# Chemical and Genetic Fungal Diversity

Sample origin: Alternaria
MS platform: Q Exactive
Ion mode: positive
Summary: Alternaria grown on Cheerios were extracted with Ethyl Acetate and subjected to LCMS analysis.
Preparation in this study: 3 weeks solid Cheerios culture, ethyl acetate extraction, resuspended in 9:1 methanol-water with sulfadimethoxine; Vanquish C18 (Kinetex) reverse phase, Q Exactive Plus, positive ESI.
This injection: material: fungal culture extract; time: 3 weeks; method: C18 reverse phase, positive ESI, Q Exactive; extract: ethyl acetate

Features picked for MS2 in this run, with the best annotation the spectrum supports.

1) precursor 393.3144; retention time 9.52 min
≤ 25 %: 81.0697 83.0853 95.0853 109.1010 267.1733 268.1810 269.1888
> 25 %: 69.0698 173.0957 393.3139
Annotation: Ion formula C28H41O+; adduct and structure open. (p = 0.97).
Assigned peaks: m/z 393.3139 C28H41O+ (precursor); m/z 269.1888 C19H25O+; m/z 268.1810 C19H24O+•; m/z 267.1733 C19H23O+; m/z 173.0957 C12H13O+; m/z 109.1010 C8H13+; m/z 95.0853 C7H11+; m/z 83.0853 C6H11+; m/z 81.0697 C6H9+; m/z 69.0698 C5H9+

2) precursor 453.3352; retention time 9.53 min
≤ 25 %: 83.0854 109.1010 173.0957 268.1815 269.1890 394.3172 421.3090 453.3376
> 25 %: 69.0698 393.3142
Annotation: Ion formula C30H45O3+; adduct and structure open. (p = 0.99).
Assigned peaks: m/z 453.3376 C30H45O3+ (precursor); m/z 421.3090 C29H41O2+ (loss of CH4O); m/z 393.3142 C28H41O+ (loss of C2H4O2); m/z 269.1890 C19H25O+; m/z 173.0957 C12H13O+; m/z 109.1010 C8H13+; m/z 83.0854 C6H11+; m/z 69.0698 C5H9+

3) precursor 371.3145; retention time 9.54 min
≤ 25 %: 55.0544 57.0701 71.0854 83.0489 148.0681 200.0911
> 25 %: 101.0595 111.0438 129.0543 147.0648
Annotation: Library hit: Di(2-ethylhexyl) adipate; C22H42O4; [M+H]+; CCCCC(CC)COC(=O)CCCCC(=O)OCC(CC)CCCC. Compound class: Lipids and lipid-like molecules > Fatty Acyls.
Assigned peaks: m/z 147.0648 C6H11O4+; m/z 129.0543 C6H9O3+; m/z 111.0438 C6H7O2+; m/z 101.0595 C5H9O2+; m/z 71.0854 C5H11+; m/z 57.0701 C4H9+ (piece *CCCC); m/z 55.0544 C4H7+

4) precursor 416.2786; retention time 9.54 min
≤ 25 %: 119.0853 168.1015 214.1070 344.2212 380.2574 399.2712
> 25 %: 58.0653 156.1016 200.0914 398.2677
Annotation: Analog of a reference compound (CCC(C)c1c(O)c(C(=O)C2C3C(C)CC(C)CC3C=CC2C2(C)OC2C)c(O)n1C); mass difference -14.0157, -CH2. That gives C25H37NO4 ([M+H]+). The scaffold is a hypothesis.
Assigned peaks: m/z 398.2677 C25H36NO3+ (loss of H2O); m/z 380.2574 C25H34NO2+ (loss of 2 H2O); m/z 344.2212 C21H30NO3+ (loss of C4H8O); m/z 214.1070 C10H16NO4+; m/z 200.0914 C9H14NO4+; m/z 168.1015 C9H14NO2+; m/z 156.1016 C8H14NO2+; m/z 119.0853 C9H11+

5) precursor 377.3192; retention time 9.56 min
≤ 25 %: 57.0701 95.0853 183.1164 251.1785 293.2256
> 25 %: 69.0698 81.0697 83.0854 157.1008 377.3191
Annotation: Ion formula C28H41+; adduct and structure open. Likely class: Steroids and steroid derivatives. (p = 1.00).
Assigned peaks: m/z 377.3191 C28H41+ (precursor); m/z 293.2256 C22H29+ (loss of C6H12); m/z 251.1785 C19H23+; m/z 183.1164 C14H15+; m/z 157.1008 C12H13+; m/z 95.0853 C7H11+; m/z 83.0854 C6H11+; m/z 81.0697 C6H9+; m/z 69.0698 C5H9+; m/z 57.0701 C4H9+

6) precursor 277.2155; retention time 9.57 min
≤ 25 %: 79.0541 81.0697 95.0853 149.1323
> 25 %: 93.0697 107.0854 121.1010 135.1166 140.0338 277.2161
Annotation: Ion formula C18H29O2+; adduct and structure open. (p = 1.00).
Assigned peaks: m/z 277.2161 C18H29O2+ (precursor); m/z 149.1323 C11H17+; m/z 135.1166 C10H15+; m/z 121.1010 C9H13+; m/z 107.0854 C8H11+; m/z 95.0853 C7H11+; m/z 93.0697 C7H9+; m/z 81.0697 C6H9+; m/z 79.0541 C6H7+

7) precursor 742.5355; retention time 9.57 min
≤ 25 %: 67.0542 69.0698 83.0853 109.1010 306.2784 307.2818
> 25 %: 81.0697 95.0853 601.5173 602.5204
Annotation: [M+H]+ of PE 36:3, C41H76NO8P (rule-based lipid annotation). Only the total of carbons and double bonds is known.
Assigned peaks: m/z 601.5173 C39H69O4+; m/z 306.2784 C20H36NO+; m/z 109.1010 C8H13+; m/z 95.0853 C7H11+; m/z 83.0853 C6H11+; m/z 81.0697 C6H9+; m/z 69.0698 C5H9+; m/z 67.0542 C5H7+

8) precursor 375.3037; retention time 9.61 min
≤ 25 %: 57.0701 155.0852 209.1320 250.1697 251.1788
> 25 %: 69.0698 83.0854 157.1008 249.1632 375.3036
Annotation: Ion formula C28H39+; adduct and structure open. (p = 1.00).
Assigned peaks: m/z 375.3036 C28H39+ (precursor); m/z 251.1788 C19H23+; m/z 249.1632 C19H21+; m/z 209.1320 C16H17+; m/z 157.1008 C12H13+; m/z 155.0852 C12H11+; m/z 83.0854 C6H11+; m/z 69.0698 C5H9+; m/z 57.0701 C4H9+
